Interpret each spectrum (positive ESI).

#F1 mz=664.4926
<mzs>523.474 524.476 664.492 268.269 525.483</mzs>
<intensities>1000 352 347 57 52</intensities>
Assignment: Level 3: PE 30:0 | C35H70NO8P | [M+H]+. RT = 12.6 min.
Peak assignments: 664.492 precursor; 523.474 C33H63O4+; 268.269 C17H34NO+

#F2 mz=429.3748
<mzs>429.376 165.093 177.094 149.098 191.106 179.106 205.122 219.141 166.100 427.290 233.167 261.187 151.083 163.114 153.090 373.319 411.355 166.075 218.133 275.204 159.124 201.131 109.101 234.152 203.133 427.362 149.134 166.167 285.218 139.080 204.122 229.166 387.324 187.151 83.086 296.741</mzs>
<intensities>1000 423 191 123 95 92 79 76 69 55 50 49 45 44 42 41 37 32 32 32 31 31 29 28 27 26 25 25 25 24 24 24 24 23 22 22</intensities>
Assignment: The ion is C29H49O2+. RT = 12.7 min.
Peak assignments: 429.376 precursor; 387.324 C26H43O2+; 275.204 C18H27O2+; 261.187 C17H25O2+; 219.141 C14H19O2+; 205.122 C13H17O2+; 201.131 C14H17O+; 187.151 C14H19+; 179.106 C11H15O2+; 177.094 C11H13O2+; 165.093 C10H13O2+; 163.114 C11H15O+; 149.134 C11H17+; 149.098 C10H13O+; 109.101 C8H13+; 83.086 C6H11+

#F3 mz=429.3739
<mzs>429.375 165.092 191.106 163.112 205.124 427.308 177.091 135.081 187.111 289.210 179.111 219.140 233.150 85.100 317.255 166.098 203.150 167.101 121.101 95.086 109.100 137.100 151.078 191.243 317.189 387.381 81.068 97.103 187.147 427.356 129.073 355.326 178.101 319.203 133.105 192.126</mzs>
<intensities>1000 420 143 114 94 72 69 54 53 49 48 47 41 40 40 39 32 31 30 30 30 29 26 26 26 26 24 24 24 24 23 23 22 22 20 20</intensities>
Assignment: The ion is C29H49O2+. RT = 12.9 min.
Peak assignments: 429.375 precursor; 219.140 C14H19O2+; 205.124 C13H17O2+; 191.106 C12H15O2+; 187.111 C13H15O+; 177.091 C11H13O2+; 165.092 C10H13O2+; 163.112 C11H15O+; 151.078 C9H11O2+; 135.081 C9H11O+; 129.073 C10H9+; 121.101 C9H13+; 109.100 C8H13+; 97.103 C7H13+; 95.086 C7H11+; 85.100 C6H13+

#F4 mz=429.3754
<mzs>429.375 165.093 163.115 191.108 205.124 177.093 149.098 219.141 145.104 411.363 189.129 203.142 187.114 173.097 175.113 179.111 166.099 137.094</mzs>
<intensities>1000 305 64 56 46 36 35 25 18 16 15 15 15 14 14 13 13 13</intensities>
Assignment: The ion is C29H49O2+. Class: Prenol lipids. RT = 12.9 min.
Possible structures (probability): Cc1c(C)c2c(c(C)c1O)C=CC(C)(CCCC(C)CCCC(C)CCCC(C)C)O2 as [M+H]+ (12%); Tocopherylquinone, CC1=C(C)C(=O)C(CCC(C)(O)CCCC(C)CCCC(C)CCCC(C)C)=C(C)C1=O as [M+H-H2O]+ (9%); Cc1c(C)c2c(c(C)c1O)CCC(C)(CCCC(C)CCCC(C)CCCC(C)(C)O)O2 as [M+H-H2O]+ (4%); 13-hydroxy-alpha-tocopherol, Cc1c(C)c2c(c(C)c1O)CCC(C)(CCCC(C)CCCC(C)CCCC(C)CO)O2 as [M+H-H2O]+ (3%); not listed (72%)
Peak assignments: 429.375 precursor; 411.363 C29H47O+; 219.141 C14H19O2+; 205.124 C13H17O2+; 191.108 C12H15O2+; 189.129 C13H17O+; 187.114 C13H15O+; 177.093 C11H13O2+; 175.113 C12H15O+; 173.097 C12H13O+; 165.093 C10H13O2+; 163.115 C11H15O+; 149.098 C10H13O+; 145.104 C11H13+

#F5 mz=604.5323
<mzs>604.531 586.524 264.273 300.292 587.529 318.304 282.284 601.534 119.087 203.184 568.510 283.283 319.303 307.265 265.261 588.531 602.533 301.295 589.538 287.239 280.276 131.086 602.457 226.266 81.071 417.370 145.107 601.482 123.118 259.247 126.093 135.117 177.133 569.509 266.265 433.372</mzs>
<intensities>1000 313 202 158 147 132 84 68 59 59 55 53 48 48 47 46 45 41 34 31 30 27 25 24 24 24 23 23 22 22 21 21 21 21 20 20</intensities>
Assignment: C38H70NO4+; most likely C38H69NO4 as [M+H]+. No structure assigned. RT = 12.7 min.
Peak assignments: 604.531 precursor; 586.524 C38H68NO3+; 568.510 C38H66NO2+; 433.372 C28H49O3+; 319.303 C22H39O+; 318.304 C18H40NO3+; 307.265 C20H35O2+; 300.292 C18H38NO2+; 287.239 C20H31O+; 282.284 C18H36NO+; 264.273 C18H34N+; 259.247 C19H31+; 135.117 C10H15+; 131.086 C10H11+; 126.093 C7H12NO+; 123.118 C9H15+; 119.087 C9H11+; 81.071 C6H9+

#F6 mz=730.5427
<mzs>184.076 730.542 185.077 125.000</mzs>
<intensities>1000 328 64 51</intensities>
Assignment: PC 32:2, C40H76NO8P, [M+H]+; phosphatidylcholine by its class-specific fragments. RT = 12.7 min.
Peak assignments: 730.542 precursor; 125.000 C2H6O4P+

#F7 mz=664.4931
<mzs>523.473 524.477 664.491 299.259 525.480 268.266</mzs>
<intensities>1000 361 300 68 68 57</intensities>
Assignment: Level 3: PE 30:0 | C35H70NO8P | [M+H]+. Only the total of carbons and double bonds is known. RT = 12.6 min.
Peak assignments: 664.491 precursor; 523.473 C33H63O4+; 299.259 C18H35O3+; 268.266 C17H34NO+

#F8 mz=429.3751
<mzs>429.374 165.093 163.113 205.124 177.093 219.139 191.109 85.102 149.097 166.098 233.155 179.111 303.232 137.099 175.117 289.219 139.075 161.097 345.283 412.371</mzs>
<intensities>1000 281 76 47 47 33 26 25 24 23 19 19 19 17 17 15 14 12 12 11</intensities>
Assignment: The ion is C29H49O2+. Class: Prenol lipids. RT = 12.9 min.
Possible structures (probability): Cc1c(C)c2c(c(C)c1O)C=CC(C)(CCCC(C)CCCC(C)CCCC(C)C)O2 as [M+H]+ (12%); Tocopherylquinone, CC1=C(C)C(=O)C(CCC(C)(O)CCCC(C)CCCC(C)CCCC(C)C)=C(C)C1=O as [M+H-H2O]+ (9%); Cc1c(C)c2c(c(C)c1O)CCC(C)(CCCC(C)CCCC(C)CCCC(C)(C)O)O2 as [M+H-H2O]+ (4%); 13-hydroxy-alpha-tocopherol, Cc1c(C)c2c(c(C)c1O)CCC(C)(CCCC(C)CCCC(C)CCCC(C)CO)O2 as [M+H-H2O]+ (3%); not listed (72%)
Peak assignments: 429.374 precursor; 345.283 C23H37O2+; 303.232 C20H31O2+; 289.219 C19H29O2+; 233.155 C15H21O2+; 219.139 C14H19O2+; 205.124 C13H17O2+; 191.109 C12H15O2+; 177.093 C11H13O2+; 165.093 C10H13O2+; 163.113 C11H15O+; 161.097 C11H13O+; 149.097 C10H13O+; 139.075 C8H11O2+; 85.102 C6H13+

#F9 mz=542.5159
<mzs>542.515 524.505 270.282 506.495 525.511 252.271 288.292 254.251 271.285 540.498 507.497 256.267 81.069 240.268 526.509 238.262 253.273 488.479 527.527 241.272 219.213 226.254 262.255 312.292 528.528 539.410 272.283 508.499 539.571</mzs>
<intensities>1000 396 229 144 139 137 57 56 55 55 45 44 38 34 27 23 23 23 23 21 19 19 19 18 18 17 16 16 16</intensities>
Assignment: C33H68NO4+; most likely C33H67NO4 as [M+H]+. No structure assigned. Class: Sphingolipids. RT = 12.7 min.
Peak assignments: 542.515 precursor; 524.505 C33H66NO3+; 506.495 C33H64NO2+; 312.292 C19H38NO2+; 288.292 C17H38NO2+; 270.282 C17H36NO+; 262.255 C18H32N+; 256.267 C16H34NO+; 254.251 C16H32NO+; 252.271 C17H34N+; 240.268 C16H34N+; 226.254 C15H32N+; 219.213 C16H27+; 81.069 C6H9+

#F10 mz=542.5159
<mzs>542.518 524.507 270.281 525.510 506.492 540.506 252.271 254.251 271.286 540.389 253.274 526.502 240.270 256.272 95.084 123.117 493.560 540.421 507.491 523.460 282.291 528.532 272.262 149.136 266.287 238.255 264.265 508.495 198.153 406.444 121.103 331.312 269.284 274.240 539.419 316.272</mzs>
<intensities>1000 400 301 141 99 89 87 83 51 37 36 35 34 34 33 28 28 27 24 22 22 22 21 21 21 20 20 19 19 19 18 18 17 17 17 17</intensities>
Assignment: C33H68NO4+; most likely C33H67NO4 as [M+H]+. No structure assigned. Class: Sphingolipids. RT = 12.7 min.
Peak assignments: 542.518 precursor; 524.507 C33H66NO3+; 506.492 C33H64NO2+; 406.444 C28H56N+; 274.240 C15H32NO3+; 272.262 C16H34NO2+; 270.281 C17H36NO+; 269.284 C18H37O+; 266.287 C18H36N+; 254.251 C16H32NO+; 252.271 C17H34N+; 240.270 C16H34N+; 238.255 C16H32N+; 123.117 C9H15+; 121.103 C9H13+

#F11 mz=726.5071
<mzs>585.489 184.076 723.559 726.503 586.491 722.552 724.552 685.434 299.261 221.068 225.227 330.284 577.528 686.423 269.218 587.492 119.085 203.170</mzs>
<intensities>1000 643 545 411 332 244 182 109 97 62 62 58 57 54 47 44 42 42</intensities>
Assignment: The ion is C40H73NO8P+. Class: Glycerophospholipids. RT = 12.6 min.
Peak assignments: 585.489 C38H65O4+; 577.528 C37H69O4+; 330.284 C22H36NO+; 299.261 C18H35O3+; 119.085 C9H11+

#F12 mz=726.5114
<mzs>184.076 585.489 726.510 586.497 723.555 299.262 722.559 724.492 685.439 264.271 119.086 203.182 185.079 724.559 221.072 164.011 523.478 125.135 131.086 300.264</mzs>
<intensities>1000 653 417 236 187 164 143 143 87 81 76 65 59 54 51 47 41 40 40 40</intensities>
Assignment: The ion is C40H73NO8P+. Class: Glycerophospholipids. RT = 12.6 min.
Peak assignments: 726.510 precursor; 586.497 C34H69NO4P+; 585.489 C38H65O4+; 523.478 C33H63O4+; 299.262 C18H35O3+; 264.271 C18H34N+; 203.182 C15H23+; 164.011 C4H7NO4P+; 131.086 C10H11+; 125.135 C9H17+; 119.086 C9H11+

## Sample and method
Source: Mus musculus
Acquired on: maXis
Preparation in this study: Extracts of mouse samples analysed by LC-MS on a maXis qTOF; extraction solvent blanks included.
Model: MUP-uPA
Genotype: Cd8a knockout
Project: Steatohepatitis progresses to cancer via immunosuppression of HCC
